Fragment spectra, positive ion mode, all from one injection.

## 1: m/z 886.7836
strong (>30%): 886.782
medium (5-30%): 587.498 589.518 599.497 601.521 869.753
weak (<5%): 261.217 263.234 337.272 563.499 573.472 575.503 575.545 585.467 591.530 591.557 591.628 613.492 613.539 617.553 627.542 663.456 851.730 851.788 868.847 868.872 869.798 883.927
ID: Lipid: TG 53:4 (C56H100O6, [M+NH4]+). It comes off at 10.4 min.
Annotated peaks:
- m/z 337.272 C21H37O3+
- m/z 575.503 C37H67O4+
- m/z 589.518 C38H69O4+
- m/z 601.521 C39H69O4+
- m/z 617.553 C40H73O4+
- m/z 886.782 C56H104NO6+ precursor

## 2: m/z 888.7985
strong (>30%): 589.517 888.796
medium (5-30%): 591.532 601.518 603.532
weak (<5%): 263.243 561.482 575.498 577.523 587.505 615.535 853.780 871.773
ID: triacylglycerol; TG 53:3; C56H102O6; [M+NH4]+. Only the total of carbons and double bonds is known. It comes off at 10.6 min.
Annotated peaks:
- m/z 577.523 C37H69O4+
- m/z 587.505 C38H67O4+
- m/z 589.517 C38H69O4+
- m/z 591.532 C38H71O4+
- m/z 601.518 C39H69O4+
- m/z 603.532 C39H71O4+
- m/z 615.535 C40H71O4+
- m/z 871.773 C56H103O6+ (loss of NH3)
- m/z 888.796 C56H106NO6+ precursor

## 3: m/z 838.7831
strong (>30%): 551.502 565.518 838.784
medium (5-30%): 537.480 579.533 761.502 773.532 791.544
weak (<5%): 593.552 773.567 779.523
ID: Level 3: TG 49:0 | C52H100O6 | [M+NH4]+. It comes off at 10.8 min.
Annotated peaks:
- m/z 551.502 C35H67O4+
- m/z 565.518 C36H69O4+
- m/z 579.533 C37H71O4+
- m/z 838.784 C52H104NO6+ precursor

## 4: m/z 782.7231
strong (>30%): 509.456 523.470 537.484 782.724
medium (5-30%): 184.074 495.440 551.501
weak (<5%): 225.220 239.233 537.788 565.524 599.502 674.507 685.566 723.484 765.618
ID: [M+NH4]+ of TG 45:0, C48H92O6 (rule-based lipid annotation). It comes off at 10.2 min.
Annotated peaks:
- m/z 495.440 C31H59O4+
- m/z 509.456 C32H61O4+
- m/z 523.470 C33H63O4+
- m/z 551.501 C35H67O4+
- m/z 782.724 C48H96NO6+ precursor

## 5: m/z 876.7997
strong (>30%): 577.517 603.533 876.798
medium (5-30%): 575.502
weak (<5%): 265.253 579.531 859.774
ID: Lipid: TG 52:2 (C55H102O6, [M+NH4]+). Sum composition; the individual chains are not resolved. It comes off at 10.6 min.
Annotated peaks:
- m/z 575.502 C37H67O4+
- m/z 577.517 C37H69O4+
- m/z 603.533 C39H71O4+
- m/z 859.774 C55H103O6+ (loss of NH3)
- m/z 876.798 C55H106NO6+ precursor

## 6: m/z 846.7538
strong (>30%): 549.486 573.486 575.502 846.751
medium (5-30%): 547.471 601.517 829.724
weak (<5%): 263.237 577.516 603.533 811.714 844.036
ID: Level 3: TG 50:3 | C53H96O6 | [M+NH4]+. It comes off at 10.2 min.
Annotated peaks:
- m/z 547.471 C35H63O4+
- m/z 549.486 C35H65O4+
- m/z 573.486 C37H65O4+
- m/z 575.502 C37H67O4+
- m/z 601.517 C39H69O4+
- m/z 829.724 C53H97O6+ (loss of NH3)
- m/z 846.751 C53H100NO6+ precursor

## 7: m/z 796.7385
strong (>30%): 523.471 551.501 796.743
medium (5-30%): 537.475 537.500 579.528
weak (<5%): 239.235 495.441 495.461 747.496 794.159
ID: Lipid: TG 46:0 (C49H94O6, [M+NH4]+). It comes off at 10.4 min.
Annotated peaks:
- m/z 523.471 C33H63O4+
- m/z 551.501 C35H67O4+
- m/z 796.743 C49H98NO6+ precursor

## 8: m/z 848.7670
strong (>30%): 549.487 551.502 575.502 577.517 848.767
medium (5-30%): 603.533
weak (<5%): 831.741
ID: [M+NH4]+ of TG 50:2, C53H98O6 (rule-based lipid annotation). Only the total of carbons and double bonds is known. It comes off at 10.4 min.
Annotated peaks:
- m/z 549.487 C35H65O4+
- m/z 551.502 C35H67O4+
- m/z 575.502 C37H67O4+
- m/z 577.517 C37H69O4+
- m/z 603.533 C39H71O4+
- m/z 848.767 C53H102NO6+ precursor

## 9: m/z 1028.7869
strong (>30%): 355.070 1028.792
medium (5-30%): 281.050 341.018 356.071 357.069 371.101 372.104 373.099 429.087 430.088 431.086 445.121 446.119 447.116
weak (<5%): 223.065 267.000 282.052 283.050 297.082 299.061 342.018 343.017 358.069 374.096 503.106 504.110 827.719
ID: No annotation. It comes off at 10.4 min.

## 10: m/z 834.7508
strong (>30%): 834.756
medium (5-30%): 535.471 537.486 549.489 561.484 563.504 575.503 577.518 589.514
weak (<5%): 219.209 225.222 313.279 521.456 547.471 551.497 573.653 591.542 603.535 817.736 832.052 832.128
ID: Lipid: TG 49:2 (C52H96O6, [M+NH4]+). It comes off at 10.3 min.
Annotated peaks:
- m/z 535.471 C34H63O4+
- m/z 537.486 C34H65O4+
- m/z 547.471 C35H63O4+
- m/z 549.489 C35H65O4+
- m/z 563.504 C36H67O4+
- m/z 575.503 C37H67O4+
- m/z 577.518 C37H69O4+
- m/z 834.756 C52H100NO6+ precursor

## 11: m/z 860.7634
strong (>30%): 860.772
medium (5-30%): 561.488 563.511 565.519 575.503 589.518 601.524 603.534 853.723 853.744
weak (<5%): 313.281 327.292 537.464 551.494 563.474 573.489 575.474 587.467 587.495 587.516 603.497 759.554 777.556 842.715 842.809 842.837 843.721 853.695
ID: triacylglycerol; TG 51:3; C54H98O6; [M+NH4]+. It comes off at 10.4 min.
Annotated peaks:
- m/z 561.488 C36H65O4+
- m/z 565.519 C36H69O4+
- m/z 573.489 C37H65O4+
- m/z 575.503 C37H67O4+
- m/z 589.518 C38H69O4+
- m/z 603.497 C38H67O5+
- m/z 603.534 C39H71O4+
- m/z 860.772 C54H102NO6+ precursor

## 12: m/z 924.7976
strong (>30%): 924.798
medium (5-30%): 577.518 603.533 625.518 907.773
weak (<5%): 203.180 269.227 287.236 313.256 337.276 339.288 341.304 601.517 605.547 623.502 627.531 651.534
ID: [M+NH4]+ of TG 56:6, C59H102O6 (rule-based lipid annotation). It comes off at 10.5 min.
Annotated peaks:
- m/z 203.180 C15H23+
- m/z 269.227 C20H29+
- m/z 287.236 C20H31O+
- m/z 339.288 C21H39O3+
- m/z 577.518 C37H69O4+
- m/z 601.517 C39H69O4+
- m/z 603.533 C39H71O4+
- m/z 623.502 C41H67O4+
- m/z 625.518 C41H69O4+
- m/z 627.531 C41H71O4+
- m/z 651.534 C43H71O4+
- m/z 907.773 C59H103O6+ (loss of NH3)
- m/z 924.798 C59H106NO6+ precursor

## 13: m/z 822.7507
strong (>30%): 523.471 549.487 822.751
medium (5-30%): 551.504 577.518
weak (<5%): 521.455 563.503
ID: triacylglycerol; TG 48:1; C51H96O6; [M+NH4]+. It comes off at 10.4 min.
Annotated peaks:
- m/z 523.471 C33H63O4+
- m/z 549.487 C35H65O4+
- m/z 551.504 C35H67O4+
- m/z 577.518 C37H69O4+
- m/z 822.751 C51H100NO6+ precursor

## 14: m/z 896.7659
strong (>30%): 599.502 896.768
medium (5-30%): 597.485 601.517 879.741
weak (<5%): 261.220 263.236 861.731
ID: Level 3: TG 54:6 | C57H98O6 | [M+NH4]+. It comes off at 10.1 min.
Annotated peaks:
- m/z 597.485 C39H65O4+
- m/z 599.502 C39H67O4+
- m/z 601.517 C39H69O4+
- m/z 861.731 C57H97O5+ (loss of H2O + NH3)
- m/z 879.741 C57H99O6+ (loss of NH3)
- m/z 896.768 C57H102NO6+ precursor

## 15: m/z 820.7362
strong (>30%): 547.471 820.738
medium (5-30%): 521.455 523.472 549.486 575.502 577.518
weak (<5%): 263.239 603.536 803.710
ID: Level 3: TG 48:2 | C51H94O6 | [M+NH4]+. It comes off at 10.2 min.
Annotated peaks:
- m/z 521.455 C33H61O4+
- m/z 523.472 C33H63O4+
- m/z 547.471 C35H63O4+
- m/z 549.486 C35H65O4+
- m/z 575.502 C37H67O4+
- m/z 577.518 C37H69O4+
- m/z 603.536 C39H71O4+
- m/z 803.710 C51H95O6+ (loss of NH3)
- m/z 820.738 C51H98NO6+ precursor

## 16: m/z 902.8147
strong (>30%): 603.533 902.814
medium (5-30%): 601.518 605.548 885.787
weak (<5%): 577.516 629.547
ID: triacylglycerol; TG 54:3; C57H104O6; [M+NH4]+. It comes off at 10.7 min.
Annotated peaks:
- m/z 601.518 C39H69O4+
- m/z 603.533 C39H71O4+
- m/z 605.548 C39H73O4+
- m/z 629.547 C41H73O4+
- m/z 885.787 C57H105O6+ (loss of NH3)
- m/z 902.814 C57H108NO6+ precursor

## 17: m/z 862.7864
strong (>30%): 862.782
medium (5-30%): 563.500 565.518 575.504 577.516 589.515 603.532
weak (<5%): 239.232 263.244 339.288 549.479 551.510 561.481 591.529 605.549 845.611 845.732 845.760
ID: triacylglycerol; TG 51:2; C54H100O6; [M+NH4]+. It comes off at 10.6 min.
Annotated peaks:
- m/z 563.500 C36H67O4+
- m/z 565.518 C36H69O4+
- m/z 575.504 C37H67O4+
- m/z 577.516 C37H69O4+
- m/z 603.532 C39H71O4+
- m/z 605.549 C39H73O4+
- m/z 862.782 C54H104NO6+ precursor

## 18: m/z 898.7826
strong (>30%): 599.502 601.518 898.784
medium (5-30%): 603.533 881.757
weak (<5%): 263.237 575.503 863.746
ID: [M+NH4]+ of TG 54:5, C57H100O6 (rule-based lipid annotation). It comes off at 10.3 min.
Annotated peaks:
- m/z 599.502 C39H67O4+
- m/z 601.518 C39H69O4+
- m/z 603.533 C39H71O4+
- m/z 881.757 C57H101O6+ (loss of NH3)
- m/z 898.784 C57H104NO6+ precursor

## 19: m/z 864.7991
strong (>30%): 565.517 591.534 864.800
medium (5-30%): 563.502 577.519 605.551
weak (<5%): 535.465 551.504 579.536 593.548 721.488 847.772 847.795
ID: [M+NH4]+ of TG 51:1, C54H102O6 (rule-based lipid annotation). It comes off at 10.8 min.
Annotated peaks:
- m/z 551.504 C35H67O4+
- m/z 563.502 C36H67O4+
- m/z 565.517 C36H69O4+
- m/z 577.519 C37H69O4+
- m/z 579.536 C37H71O4+
- m/z 591.534 C38H71O4+
- m/z 593.548 C38H73O4+
- m/z 605.551 C39H73O4+
- m/z 864.800 C54H106NO6+ precursor

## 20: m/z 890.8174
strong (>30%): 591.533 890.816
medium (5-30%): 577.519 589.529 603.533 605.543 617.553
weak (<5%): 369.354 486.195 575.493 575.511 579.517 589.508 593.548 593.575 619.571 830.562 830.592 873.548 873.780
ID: triacylglycerol; TG 53:2; C56H104O6; [M+NH4]+. It comes off at 10.8 min.
Annotated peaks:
- m/z 369.354 C27H45+
- m/z 577.519 C37H69O4+
- m/z 591.533 C38H71O4+
- m/z 593.548 C38H73O4+
- m/z 603.533 C39H71O4+
- m/z 617.553 C40H73O4+
- m/z 890.816 C56H108NO6+ precursor

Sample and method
Run type: pooled QC
Title: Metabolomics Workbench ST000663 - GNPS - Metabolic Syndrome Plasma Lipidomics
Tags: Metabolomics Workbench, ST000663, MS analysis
